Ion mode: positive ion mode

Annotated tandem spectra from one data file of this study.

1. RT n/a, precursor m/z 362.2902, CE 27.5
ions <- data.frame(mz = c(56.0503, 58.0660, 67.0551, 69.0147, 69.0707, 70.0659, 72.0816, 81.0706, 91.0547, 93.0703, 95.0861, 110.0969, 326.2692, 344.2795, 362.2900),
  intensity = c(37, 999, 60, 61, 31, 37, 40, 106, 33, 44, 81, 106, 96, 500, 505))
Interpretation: Likely formula C19H39NO5 ([M+H]+, ion C19H40NO5+). (p = 0.94).
Annotated peaks: 58.0660 C3H8N+ | 67.0551 C5H7+ | 72.0816 C4H10N+ | 81.0706 C6H9+ | 93.0703 C7H9+ | 95.0861 C7H11+ | 110.0969 C7H12N+ | 326.2692 C19H36NO3+ (loss of 2 H2O) | 344.2795 C19H38NO4+ (loss of H2O) | 362.2900 C19H40NO5+ (precursor)

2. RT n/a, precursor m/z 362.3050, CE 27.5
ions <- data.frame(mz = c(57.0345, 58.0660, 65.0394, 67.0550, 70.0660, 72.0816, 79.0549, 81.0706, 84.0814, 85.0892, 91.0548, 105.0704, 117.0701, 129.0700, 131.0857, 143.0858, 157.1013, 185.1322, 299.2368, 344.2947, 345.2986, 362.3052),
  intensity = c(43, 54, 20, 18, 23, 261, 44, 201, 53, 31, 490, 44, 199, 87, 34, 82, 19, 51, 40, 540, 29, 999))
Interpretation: Ion formula C23H40NO2+; adduct and structure open. (p = 1.00).
Annotated peaks: 57.0345 C3H5O+ | 58.0660 C3H8N+ | 70.0660 C4H8N+ | 72.0816 C4H10N+ | 79.0549 C6H7+ | 81.0706 C6H9+ | 84.0814 C5H10N+ | 91.0548 C7H7+ | 105.0704 C8H9+ | 117.0701 C9H9+ | 129.0700 C10H9+ | 131.0857 C10H11+ | 143.0858 C11H11+ | 185.1322 C14H17+ | 299.2368 C21H31O+ (loss of C2H9NO) | 344.2947 C23H38NO+ (loss of H2O) | 362.3052 C23H40NO2+ (precursor)

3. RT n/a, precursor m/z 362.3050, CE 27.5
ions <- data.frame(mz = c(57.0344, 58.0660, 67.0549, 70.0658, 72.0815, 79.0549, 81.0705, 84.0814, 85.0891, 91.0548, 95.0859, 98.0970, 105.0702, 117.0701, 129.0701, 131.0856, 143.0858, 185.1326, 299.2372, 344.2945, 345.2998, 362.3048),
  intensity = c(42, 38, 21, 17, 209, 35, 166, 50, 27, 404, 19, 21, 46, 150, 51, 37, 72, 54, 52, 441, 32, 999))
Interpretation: Ion formula C23H40NO2+; adduct and structure open. (p = 1.00).
Annotated peaks: 57.0344 C3H5O+ | 58.0660 C3H8N+ | 67.0549 C5H7+ | 72.0815 C4H10N+ | 79.0549 C6H7+ | 81.0705 C6H9+ | 84.0814 C5H10N+ | 91.0548 C7H7+ | 95.0859 C7H11+ | 98.0970 C6H12N+ | 105.0702 C8H9+ | 117.0701 C9H9+ | 129.0701 C10H9+ | 131.0856 C10H11+ | 143.0858 C11H11+ | 185.1326 C14H17+ | 299.2372 C21H31O+ (loss of C2H9NO) | 344.2945 C23H38NO+ (loss of H2O) | 362.3048 C23H40NO2+ (precursor)

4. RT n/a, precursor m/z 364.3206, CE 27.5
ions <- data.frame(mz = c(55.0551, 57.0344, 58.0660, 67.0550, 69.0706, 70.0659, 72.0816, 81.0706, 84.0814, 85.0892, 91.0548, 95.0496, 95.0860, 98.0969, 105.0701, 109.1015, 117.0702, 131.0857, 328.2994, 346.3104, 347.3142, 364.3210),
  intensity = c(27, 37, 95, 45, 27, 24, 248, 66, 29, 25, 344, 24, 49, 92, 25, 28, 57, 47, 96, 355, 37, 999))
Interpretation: Likely formula C23H41NO2 ([M+H]+, ion C23H42NO2+). (p = 0.99).
Annotated peaks: 55.0551 C4H7+ | 57.0344 C3H5O+ | 58.0660 C3H8N+ | 67.0550 C5H7+ | 69.0706 C5H9+ | 70.0659 C4H8N+ | 72.0816 C4H10N+ | 81.0706 C6H9+ | 84.0814 C5H10N+ | 91.0548 C7H7+ | 95.0496 C6H7O+ | 95.0860 C7H11+ | 98.0969 C6H12N+ | 105.0701 C8H9+ | 109.1015 C8H13+ | 117.0702 C9H9+ | 131.0857 C10H11+ | 346.3104 C23H40NO+ (loss of H2O) | 364.3210 C23H42NO2+ (precursor)

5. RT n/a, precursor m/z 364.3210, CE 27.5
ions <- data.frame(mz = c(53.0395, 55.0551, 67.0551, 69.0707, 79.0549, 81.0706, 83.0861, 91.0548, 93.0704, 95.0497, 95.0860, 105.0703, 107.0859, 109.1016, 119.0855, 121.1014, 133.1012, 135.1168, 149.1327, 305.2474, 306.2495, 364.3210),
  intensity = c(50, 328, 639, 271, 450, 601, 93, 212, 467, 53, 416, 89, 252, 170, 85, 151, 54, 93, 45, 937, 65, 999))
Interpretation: Likely formula C23H42NO2 ([M]+, ion C23H42NO2+). Class: Organonitrogen compounds. (p = 0.94).
Annotated peaks: 53.0395 C4H5+ | 55.0551 C4H7+ | 67.0551 C5H7+ | 69.0707 C5H9+ | 79.0549 C6H7+ | 81.0706 C6H9+ | 83.0861 C6H11+ | 91.0548 C7H7+ | 93.0704 C7H9+ | 95.0497 C6H7O+ | 95.0860 C7H11+ | 105.0703 C8H9+ | 107.0859 C8H11+ | 109.1016 C8H13+ | 119.0855 C9H11+ | 121.1014 C9H13+ | 133.1012 C10H13+ | 135.1168 C10H15+ | 149.1327 C11H17+ | 305.2474 C20H33O2+ (loss of C3H9N) | 364.3210 C23H42NO2+ (precursor)

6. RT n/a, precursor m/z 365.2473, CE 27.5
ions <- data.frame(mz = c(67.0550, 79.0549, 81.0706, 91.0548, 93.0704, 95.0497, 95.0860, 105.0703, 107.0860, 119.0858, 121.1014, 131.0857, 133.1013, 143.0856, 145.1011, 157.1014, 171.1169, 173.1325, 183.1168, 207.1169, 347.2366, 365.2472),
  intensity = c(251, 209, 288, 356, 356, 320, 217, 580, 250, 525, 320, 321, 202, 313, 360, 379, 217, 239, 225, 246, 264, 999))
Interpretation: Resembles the [M+H-H2O]+ spectrum of 21,21-O-dihydroophiobolin G (CC(C)=CC=CC(C)C1CCC2(C)CC3C(C)=CC(=O)C3C(CO)=CCC12, m/z 351.2682); the precursor differs by +O -H2. (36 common, 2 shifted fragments) That gives C25H33O2+. Suggests CH2 oxidized to a carbonyl. Treat the relationship as a lead only.
Annotated peaks: 67.0550 C5H7+ | 79.0549 C6H7+ | 81.0706 C6H9+ | 91.0548 C7H7+ | 93.0704 C7H9+ | 95.0497 C6H7O+ | 95.0860 C7H11+ | 105.0703 C8H9+ | 107.0860 C8H11+ | 119.0858 C9H11+ | 121.1014 C9H13+ | 131.0857 C10H11+ | 133.1013 C10H13+ | 143.0856 C11H11+ | 145.1011 C11H13+ | 157.1014 C12H13+ | 171.1169 C13H15+ | 173.1325 C13H17+ | 183.1168 C14H15+ | 207.1169 C16H15+ | 365.2472 C25H33O2+ (precursor)

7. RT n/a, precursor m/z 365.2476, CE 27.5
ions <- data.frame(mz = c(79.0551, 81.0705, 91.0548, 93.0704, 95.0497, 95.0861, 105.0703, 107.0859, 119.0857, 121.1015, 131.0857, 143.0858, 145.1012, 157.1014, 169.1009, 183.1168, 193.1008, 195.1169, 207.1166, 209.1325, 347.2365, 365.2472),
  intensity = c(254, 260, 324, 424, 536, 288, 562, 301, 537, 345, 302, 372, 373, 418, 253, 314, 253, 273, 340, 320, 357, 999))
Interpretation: Ion formula C25H33O2+; adduct and structure open. (p = 1.00).
Annotated peaks: 79.0551 C6H7+ | 81.0705 C6H9+ | 91.0548 C7H7+ | 93.0704 C7H9+ | 95.0497 C6H7O+ | 95.0861 C7H11+ | 105.0703 C8H9+ | 107.0859 C8H11+ | 119.0857 C9H11+ | 121.1015 C9H13+ | 131.0857 C10H11+ | 143.0858 C11H11+ | 145.1012 C11H13+ | 157.1014 C12H13+ | 169.1009 C13H13+ | 183.1168 C14H15+ | 193.1008 C15H13+ | 195.1169 C15H15+ | 207.1166 C16H15+ | 209.1325 C16H17+ | 365.2472 C25H33O2+ (precursor)

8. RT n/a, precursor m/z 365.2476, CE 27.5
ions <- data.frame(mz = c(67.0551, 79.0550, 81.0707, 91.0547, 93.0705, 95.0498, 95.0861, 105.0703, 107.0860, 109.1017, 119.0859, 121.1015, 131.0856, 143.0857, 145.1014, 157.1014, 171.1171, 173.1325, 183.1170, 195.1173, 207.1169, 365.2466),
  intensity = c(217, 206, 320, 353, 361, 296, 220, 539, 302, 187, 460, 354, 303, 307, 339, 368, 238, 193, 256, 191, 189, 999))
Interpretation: Ion formula C25H33O2+; adduct and structure open. (p = 1.00).
Annotated peaks: 67.0551 C5H7+ | 79.0550 C6H7+ | 81.0707 C6H9+ | 91.0547 C7H7+ | 93.0705 C7H9+ | 95.0498 C6H7O+ | 95.0861 C7H11+ | 105.0703 C8H9+ | 107.0860 C8H11+ | 109.1017 C8H13+ | 119.0859 C9H11+ | 121.1015 C9H13+ | 131.0856 C10H11+ | 143.0857 C11H11+ | 145.1014 C11H13+ | 157.1014 C12H13+ | 171.1171 C13H15+ | 173.1325 C13H17+ | 183.1170 C14H15+ | 195.1173 C15H15+ | 207.1169 C16H15+ | 365.2466 C25H33O2+ (precursor)

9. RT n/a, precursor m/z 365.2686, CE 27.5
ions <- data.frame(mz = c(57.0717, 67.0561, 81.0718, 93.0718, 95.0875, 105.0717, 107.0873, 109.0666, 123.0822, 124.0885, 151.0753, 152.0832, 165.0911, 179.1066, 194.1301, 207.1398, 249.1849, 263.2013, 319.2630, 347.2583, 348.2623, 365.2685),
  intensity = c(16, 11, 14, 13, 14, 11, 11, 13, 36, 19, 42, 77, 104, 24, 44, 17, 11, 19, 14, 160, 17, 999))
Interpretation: Ion formula C22H37O4+; adduct and structure open. (p = 1.00).
Annotated peaks: 151.0753 C9H11O2+ | 152.0832 C9H12O2+• | 165.0911 C10H13O2+ | 179.1066 C11H15O2+ | 194.1301 C12H18O2+• | 249.1849 C16H25O2+ | 263.2013 C17H27O2+ | 319.2630 C21H35O2+ (loss of CH2O2) | 347.2583 C22H35O3+ (loss of H2O) | 365.2685 C22H37O4+ (precursor)

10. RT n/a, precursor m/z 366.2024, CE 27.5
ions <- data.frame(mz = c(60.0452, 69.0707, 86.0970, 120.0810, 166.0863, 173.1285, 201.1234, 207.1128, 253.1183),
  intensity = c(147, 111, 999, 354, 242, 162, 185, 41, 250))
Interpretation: Likely formula C18H27N3O5 ([M+H]+, ion C18H28N3O5+). (p = 0.98).
Ranked candidates for C18H27N3O5 [M+H]+: Ile-Ser-Phe, CCC(C)C(N)C(=O)NC(CO)C(=O)NC(Cc1ccccc1)C(=O)O (0.50) | Leu-Ser-Phe, CC(C)CC(N)C(=O)NC(CO)C(=O)NC(Cc1ccccc1)C(=O)O (0.12) | something else (0.38)
Annotated peaks: 60.0452 C2H6NO+ | 69.0707 C5H9+ | 86.0970 C5H12N+ | 120.0810 C8H10N+ | 166.0863 C9H12NO2+ | 173.1285 C8H17N2O2+ | 201.1234 C9H17N2O3+ | 207.1128 C11H15N2O2+ | 253.1183 C12H17N2O4+

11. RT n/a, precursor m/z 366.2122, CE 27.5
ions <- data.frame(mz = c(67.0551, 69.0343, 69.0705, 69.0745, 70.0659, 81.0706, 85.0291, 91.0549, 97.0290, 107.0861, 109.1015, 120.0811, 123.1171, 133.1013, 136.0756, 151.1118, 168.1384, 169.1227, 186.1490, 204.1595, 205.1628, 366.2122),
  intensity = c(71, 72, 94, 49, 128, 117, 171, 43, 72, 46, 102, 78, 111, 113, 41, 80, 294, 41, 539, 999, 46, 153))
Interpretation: Ion formula C16H32NO8+; adduct and structure open. Class: Fatty Acyls. (p = 1.00).
Annotated peaks: 67.0551 C5H7+ | 69.0343 C4H5O+ | 69.0705 C5H9+ | 70.0659 C4H8N+ | 81.0706 C6H9+ | 85.0291 C4H5O2+ | 91.0549 C7H7+ | 97.0290 C5H5O2+ | 107.0861 C8H11+ | 109.1015 C8H13+ | 120.0811 C8H10N+ | 123.1171 C9H15+ | 133.1013 C10H13+ | 136.0756 C8H10NO+ | 151.1118 C10H15O+ | 168.1384 C10H18NO+ | 169.1227 C10H17O2+ | 186.1490 C10H20NO2+ | 204.1595 C10H22NO3+ | 366.2122 C16H32NO8+ (precursor)

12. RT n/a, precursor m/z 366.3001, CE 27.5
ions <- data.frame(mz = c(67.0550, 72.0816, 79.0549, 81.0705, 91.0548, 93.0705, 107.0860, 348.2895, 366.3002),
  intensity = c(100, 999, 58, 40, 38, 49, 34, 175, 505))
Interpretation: Likely formula C22H39NO3 ([M+H]+, ion C22H40NO3+). (p = 0.93).
Annotated peaks: 67.0550 C5H7+ | 72.0816 C4H10N+ | 79.0549 C6H7+ | 81.0705 C6H9+ | 93.0705 C7H9+ | 348.2895 C22H38NO2+ (loss of H2O) | 366.3002 C22H40NO3+ (precursor)

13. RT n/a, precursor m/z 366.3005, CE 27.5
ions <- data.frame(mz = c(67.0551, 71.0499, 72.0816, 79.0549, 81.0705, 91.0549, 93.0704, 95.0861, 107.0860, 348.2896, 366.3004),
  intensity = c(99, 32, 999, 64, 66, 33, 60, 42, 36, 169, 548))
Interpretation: Likely formula C22H39NO3 ([M+H]+, ion C22H40NO3+). (p = 0.93).
Annotated peaks: 67.0551 C5H7+ | 72.0816 C4H10N+ | 79.0549 C6H7+ | 81.0705 C6H9+ | 93.0704 C7H9+ | 95.0861 C7H11+ | 348.2896 C22H38NO2+ (loss of H2O) | 366.3004 C22H40NO3+ (precursor)

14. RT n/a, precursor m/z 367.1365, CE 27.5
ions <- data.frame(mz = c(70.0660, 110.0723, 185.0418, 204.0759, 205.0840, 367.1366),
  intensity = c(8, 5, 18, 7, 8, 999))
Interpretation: No annotation.

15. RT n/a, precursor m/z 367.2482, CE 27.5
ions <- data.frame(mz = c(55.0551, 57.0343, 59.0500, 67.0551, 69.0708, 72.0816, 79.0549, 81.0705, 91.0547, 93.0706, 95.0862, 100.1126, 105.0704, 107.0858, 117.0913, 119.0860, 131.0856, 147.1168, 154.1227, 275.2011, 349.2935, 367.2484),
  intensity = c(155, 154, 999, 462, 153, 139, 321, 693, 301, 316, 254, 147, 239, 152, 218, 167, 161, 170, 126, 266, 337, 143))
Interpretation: Ion formula C21H35O5+; adduct and structure open. (p = 0.99).
Annotated peaks: 55.0551 C4H7+ | 57.0343 C3H5O+ | 59.0500 C3H7O+ | 67.0551 C5H7+ | 69.0708 C5H9+ | 79.0549 C6H7+ | 81.0705 C6H9+ | 91.0547 C7H7+ | 93.0706 C7H9+ | 95.0862 C7H11+ | 105.0704 C8H9+ | 107.0858 C8H11+ | 117.0913 C6H13O2+ | 119.0860 C9H11+ | 131.0856 C10H11+ | 147.1168 C11H15+ | 275.2011 C18H27O2+ (loss of C3H8O3) | 367.2484 C21H35O5+ (precursor)

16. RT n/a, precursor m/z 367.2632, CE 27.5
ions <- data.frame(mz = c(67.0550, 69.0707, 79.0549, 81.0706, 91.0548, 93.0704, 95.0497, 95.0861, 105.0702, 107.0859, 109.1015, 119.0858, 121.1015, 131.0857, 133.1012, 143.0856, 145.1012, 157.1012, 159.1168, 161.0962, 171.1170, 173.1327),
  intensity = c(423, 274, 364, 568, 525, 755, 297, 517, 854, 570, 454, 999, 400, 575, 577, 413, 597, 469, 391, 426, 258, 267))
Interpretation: Ion formula C25H35O2+; adduct and structure open. (p = 0.99).
Ranked candidates: CC(C=O)=CC=CC=C(C)C=CC=C(C)C=CC1C(C)=CC(O)CC1(C)C as [M+H]+ (0.19) | CC(C=O)=CC=CC=C(C)C=CC=C(C)C=CC1(O)C(C)(C)CCCC1(C)O as [M+H-H2O]+ (0.08) | something else (0.73)
Annotated peaks: 67.0550 C5H7+ | 69.0707 C5H9+ | 79.0549 C6H7+ | 81.0706 C6H9+ | 91.0548 C7H7+ | 93.0704 C7H9+ | 95.0497 C6H7O+ | 95.0861 C7H11+ | 105.0702 C8H9+ | 107.0859 C8H11+ | 109.1015 C8H13+ | 119.0858 C9H11+ | 121.1015 C9H13+ | 131.0857 C10H11+ | 133.1012 C10H13+ | 143.0856 C11H11+ | 145.1012 C11H13+ | 157.1012 C12H13+ | 159.1168 C12H15+ | 161.0962 C11H13O+ | 171.1170 C13H15+ | 173.1327 C13H17+

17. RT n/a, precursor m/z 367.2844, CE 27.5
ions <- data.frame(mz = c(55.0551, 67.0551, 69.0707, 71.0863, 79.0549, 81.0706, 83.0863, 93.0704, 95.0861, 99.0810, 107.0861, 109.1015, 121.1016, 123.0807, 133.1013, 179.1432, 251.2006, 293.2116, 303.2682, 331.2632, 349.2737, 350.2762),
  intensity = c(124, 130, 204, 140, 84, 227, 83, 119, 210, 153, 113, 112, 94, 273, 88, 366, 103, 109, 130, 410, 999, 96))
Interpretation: Likely formula C22H38O4 ([M+H]+, ion C22H39O4+). (p = 0.92).
Annotated peaks: 55.0551 C4H7+ | 67.0551 C5H7+ | 69.0707 C5H9+ | 71.0863 C5H11+ | 79.0549 C6H7+ | 81.0706 C6H9+ | 83.0863 C6H11+ | 93.0704 C7H9+ | 95.0861 C7H11+ | 99.0810 C6H11O+ | 107.0861 C8H11+ | 109.1015 C8H13+ | 121.1016 C9H13+ | 123.0807 C8H11O+ | 133.1013 C10H13+ | 179.1432 C12H19O+ | 251.2006 C16H27O2+ | 293.2116 C18H29O3+ (loss of C4H10O) | 303.2682 C21H35O+ (loss of CH2O2 + H2O) | 331.2632 C22H35O2+ (loss of 2 H2O) | 349.2737 C22H37O3+ (loss of H2O)

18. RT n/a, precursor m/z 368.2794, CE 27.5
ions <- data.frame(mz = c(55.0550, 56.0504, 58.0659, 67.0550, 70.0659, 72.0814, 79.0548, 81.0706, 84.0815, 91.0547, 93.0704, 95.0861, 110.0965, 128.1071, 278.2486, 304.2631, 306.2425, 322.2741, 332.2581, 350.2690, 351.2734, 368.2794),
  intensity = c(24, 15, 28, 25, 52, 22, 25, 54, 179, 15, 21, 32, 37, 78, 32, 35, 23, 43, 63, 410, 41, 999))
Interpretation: Ion formula C21H38NO4+; adduct and structure open. (p = 0.99).
Annotated peaks: 55.0550 C4H7+ | 58.0659 C3H8N+ | 67.0550 C5H7+ | 70.0659 C4H8N+ | 72.0814 C4H10N+ | 79.0548 C6H7+ | 81.0706 C6H9+ | 84.0815 C5H10N+ | 93.0704 C7H9+ | 95.0861 C7H11+ | 110.0965 C7H12N+ | 128.1071 C7H14NO+ | 278.2486 C18H32NO+ (loss of C3H6O3) | 306.2425 C19H32NO2+ (loss of C2H6O2) | 322.2741 C20H36NO2+ (loss of CH2O2) | 332.2581 C21H34NO2+ (loss of 2 H2O) | 350.2690 C21H36NO3+ (loss of H2O) | 368.2794 C21H38NO4+ (precursor)

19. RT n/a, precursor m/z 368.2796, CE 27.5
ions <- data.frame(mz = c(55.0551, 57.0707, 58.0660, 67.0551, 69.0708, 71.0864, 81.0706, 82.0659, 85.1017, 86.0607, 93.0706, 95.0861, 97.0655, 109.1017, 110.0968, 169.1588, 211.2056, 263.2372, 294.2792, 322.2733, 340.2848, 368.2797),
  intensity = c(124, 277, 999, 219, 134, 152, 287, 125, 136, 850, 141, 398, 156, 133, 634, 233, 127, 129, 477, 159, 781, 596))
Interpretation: Ion formula C21H38NO4+; adduct and structure open. (p = 0.98).
Annotated peaks: 55.0551 C4H7+ | 57.0707 C4H9+ | 58.0660 C3H8N+ | 67.0551 C5H7+ | 69.0708 C5H9+ | 71.0864 C5H11+ | 81.0706 C6H9+ | 82.0659 C5H8N+ | 85.1017 C6H13+ | 86.0607 C4H8NO+ | 93.0706 C7H9+ | 95.0861 C7H11+ | 97.0655 C6H9O+ | 109.1017 C8H13+ | 110.0968 C7H12N+ | 169.1588 C11H21O+ | 211.2056 C14H27O+ | 263.2372 C18H31O+ | 294.2792 C19H36NO+ (loss of C2H2O3) | 340.2848 C20H38NO3+ (loss of CO) | 368.2797 C21H38NO4+ (precursor)

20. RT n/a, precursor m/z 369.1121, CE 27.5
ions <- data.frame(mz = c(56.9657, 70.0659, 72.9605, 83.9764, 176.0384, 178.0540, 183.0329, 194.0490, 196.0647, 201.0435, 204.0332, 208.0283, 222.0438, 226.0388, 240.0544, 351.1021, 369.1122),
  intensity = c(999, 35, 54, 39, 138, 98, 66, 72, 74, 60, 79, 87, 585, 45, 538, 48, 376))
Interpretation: No confident match or formula.

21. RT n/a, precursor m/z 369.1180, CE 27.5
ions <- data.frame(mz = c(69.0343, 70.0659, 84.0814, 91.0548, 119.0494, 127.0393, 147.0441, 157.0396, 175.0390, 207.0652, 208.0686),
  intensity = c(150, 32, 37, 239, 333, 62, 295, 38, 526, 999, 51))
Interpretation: Ion formula C17H21O9+; adduct and structure open. (p = 1.00).
Ranked candidates for C17H22O10 [M+H-H2O]+: COc1cc(C=CC(=O)OC2C(O)C(O)OC(CO)C2O)cc(OC)c1O (0.06) | Sinapoylhexoside, COc1cc(C=CC(=O)OC2OC(CO)C(O)C(O)C2O)cc(OC)c1O (0.05) | COc1cc(C=CC(=O)OCC2OC(O)C(O)C(O)C2O)cc(OC)c1O (0.04) | something else (0.85)
Annotated peaks: 69.0343 C4H5O+ | 91.0548 C7H7+ | 119.0494 C8H7O+ | 127.0393 C6H7O3+ | 147.0441 C9H7O2+ | 175.0390 C10H7O3+ | 207.0652 C11H11O4+

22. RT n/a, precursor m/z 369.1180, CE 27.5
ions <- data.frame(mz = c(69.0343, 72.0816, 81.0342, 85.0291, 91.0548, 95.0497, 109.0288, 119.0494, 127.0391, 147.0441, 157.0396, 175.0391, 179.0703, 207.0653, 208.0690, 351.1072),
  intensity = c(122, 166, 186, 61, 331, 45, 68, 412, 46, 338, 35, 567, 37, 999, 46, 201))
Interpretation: Ion formula C17H21O9+; adduct and structure open. Class: Cinnamic acids and derivatives. (p = 1.00).
Annotated peaks: 69.0343 C4H5O+ | 81.0342 C5H5O+ | 85.0291 C4H5O2+ | 91.0548 C7H7+ | 95.0497 C6H7O+ | 109.0288 C6H5O2+ | 119.0494 C8H7O+ | 127.0391 C6H7O3+ | 147.0441 C9H7O2+ | 175.0391 C10H7O3+ | 207.0653 C11H11O4+ | 351.1072 C17H19O8+ (loss of H2O)

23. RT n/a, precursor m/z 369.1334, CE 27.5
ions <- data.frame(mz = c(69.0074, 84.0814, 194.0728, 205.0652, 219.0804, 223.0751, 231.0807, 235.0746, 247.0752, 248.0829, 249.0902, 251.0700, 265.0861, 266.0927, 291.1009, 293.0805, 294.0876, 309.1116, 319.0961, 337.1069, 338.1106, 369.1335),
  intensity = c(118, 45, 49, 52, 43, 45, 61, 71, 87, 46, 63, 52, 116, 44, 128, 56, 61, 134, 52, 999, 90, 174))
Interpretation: Ion formula C21H21O6+; adduct and structure open. (p = 1.00).
Annotated peaks: 205.0652 C15H9O+ | 219.0804 C16H11O+ | 223.0751 C15H11O2+ | 231.0807 C17H11O+ | 247.0752 C17H11O2+ | 251.0700 C16H11O3+ | 265.0861 C17H13O3+ | 293.0805 C18H13O4+ (loss of C3H8O2) | 337.1069 C20H17O5+ (loss of CH4O) | 369.1335 C21H21O6+ (precursor)

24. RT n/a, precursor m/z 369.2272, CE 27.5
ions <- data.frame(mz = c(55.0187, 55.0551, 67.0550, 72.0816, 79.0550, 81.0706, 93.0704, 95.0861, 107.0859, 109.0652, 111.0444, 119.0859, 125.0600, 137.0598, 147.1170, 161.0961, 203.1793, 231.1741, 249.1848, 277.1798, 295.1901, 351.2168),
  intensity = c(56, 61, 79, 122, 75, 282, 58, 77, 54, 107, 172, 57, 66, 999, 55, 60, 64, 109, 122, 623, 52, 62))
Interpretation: Ion formula C20H33O6+; adduct and structure open. (p = 0.92).
Annotated peaks: 55.0187 C3H3O+ | 55.0551 C4H7+ | 67.0550 C5H7+ | 79.0550 C6H7+ | 81.0706 C6H9+ | 93.0704 C7H9+ | 95.0861 C7H11+ | 107.0859 C8H11+ | 109.0652 C7H9O+ | 111.0444 C6H7O2+ | 119.0859 C9H11+ | 125.0600 C7H9O2+ | 137.0598 C8H9O2+ | 147.1170 C11H15+ | 161.0961 C11H13O+ | 203.1793 C15H23+ | 231.1741 C16H23O+ | 249.1848 C16H25O2+ | 277.1798 C17H25O3+ (loss of C3H8O3) | 295.1901 C17H27O4+ (loss of C3H6O2) | 351.2168 C20H31O5+ (loss of H2O)

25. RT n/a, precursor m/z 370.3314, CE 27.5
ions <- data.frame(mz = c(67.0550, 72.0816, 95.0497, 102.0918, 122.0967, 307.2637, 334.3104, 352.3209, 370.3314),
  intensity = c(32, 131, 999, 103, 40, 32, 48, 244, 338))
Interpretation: Likely formula C22H43NO3 ([M+H]+, ion C22H44NO3+). (p = 0.78).
Annotated peaks: 72.0816 C4H10N+ | 95.0497 C6H7O+ | 102.0918 C5H12NO+ | 122.0967 C8H12N+ | 334.3104 C22H40NO+ (loss of 2 H2O) | 352.3209 C22H42NO2+ (loss of H2O) | 370.3314 C22H44NO3+ (precursor)
